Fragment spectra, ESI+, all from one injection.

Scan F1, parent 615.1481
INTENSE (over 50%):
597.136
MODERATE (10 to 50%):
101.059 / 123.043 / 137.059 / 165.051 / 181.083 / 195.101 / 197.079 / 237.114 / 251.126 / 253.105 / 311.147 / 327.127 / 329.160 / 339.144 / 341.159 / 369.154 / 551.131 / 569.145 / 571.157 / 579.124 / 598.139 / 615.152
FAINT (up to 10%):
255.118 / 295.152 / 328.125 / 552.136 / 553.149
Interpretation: The ion is C33H27O12+. (p = 0.98). Retention time: 5.4 min.
Peak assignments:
- 615.152 precursor
- 597.136 C33H25O11+ loss of H2O
- 579.124 C33H23O10+ loss of 2 H2O
- 571.157 C32H27O10+ loss of CO2
- 569.145 C32H25O10+ loss of CH2O2
- 553.149 C32H25O9+ loss of CH2O3
- 551.131 C32H23O9+ loss of CH2O2 + H2O
- 253.105 C13H17O5+
- 101.059 C5H9O2+

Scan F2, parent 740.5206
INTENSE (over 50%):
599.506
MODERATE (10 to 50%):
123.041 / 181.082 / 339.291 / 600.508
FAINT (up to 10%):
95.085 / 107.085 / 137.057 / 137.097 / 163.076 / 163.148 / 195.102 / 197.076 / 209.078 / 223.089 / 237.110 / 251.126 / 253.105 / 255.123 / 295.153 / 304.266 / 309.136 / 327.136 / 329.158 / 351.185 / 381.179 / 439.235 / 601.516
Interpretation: Fragments are those of a phosphatidylethanolamine. Mass fits PE 36:4, C41H74NO8P, as [M+H]+. Retention time: 5.9 min.
Peak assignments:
- 601.516 C39H69O4+
- 599.506 C39H67O4+
- 295.153 C16H23O5+
- 253.105 C13H17O5+
- 251.126 C14H19O4+
- 163.148 C12H19+
- 163.076 C10H11O2+
- 137.097 C9H13O+
- 107.085 C8H11+
- 95.085 C7H11+

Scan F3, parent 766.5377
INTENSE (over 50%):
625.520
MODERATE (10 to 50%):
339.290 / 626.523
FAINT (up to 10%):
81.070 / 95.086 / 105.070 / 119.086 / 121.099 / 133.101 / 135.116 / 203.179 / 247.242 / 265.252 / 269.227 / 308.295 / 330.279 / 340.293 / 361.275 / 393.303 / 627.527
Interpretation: PE 38:5, C43H76NO8P, [M+H]+; phosphatidylethanolamine by its class-specific fragments. Retention time: 6.2 min.
Peak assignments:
- 625.520 C41H69O4+
- 339.290 C21H39O3+
- 330.279 C22H36NO+
- 265.252 C18H33O+
- 203.179 C15H23+

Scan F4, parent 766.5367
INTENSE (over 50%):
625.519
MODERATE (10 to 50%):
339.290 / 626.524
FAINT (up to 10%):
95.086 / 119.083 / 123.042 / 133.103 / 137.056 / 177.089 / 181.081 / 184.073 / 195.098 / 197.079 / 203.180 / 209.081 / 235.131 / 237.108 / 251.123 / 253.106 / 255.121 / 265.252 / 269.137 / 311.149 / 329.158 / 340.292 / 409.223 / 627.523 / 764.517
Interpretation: The ion is C43H77NO8P+. Likely class: Glycerophospholipids. (p = 0.99). Retention time: 6.8 min.
Peak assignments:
- 625.519 C41H69O4+
- 339.290 C21H39O3+
- 265.252 C18H33O+
- 253.106 C13H17O5+
- 203.180 C15H23+
- 184.073 C5H15NO4P+
- 177.089 C11H13O2+
- 95.086 C7H11+

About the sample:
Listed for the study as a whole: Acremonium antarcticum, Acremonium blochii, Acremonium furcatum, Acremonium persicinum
Acquired on: impact HD
Preparation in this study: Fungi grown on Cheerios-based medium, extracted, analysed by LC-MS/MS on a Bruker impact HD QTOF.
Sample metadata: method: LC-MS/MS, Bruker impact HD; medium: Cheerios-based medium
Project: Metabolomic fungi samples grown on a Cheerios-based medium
Keywords: Metabolomic, fungi, Microbes, Cheerios
MassIVE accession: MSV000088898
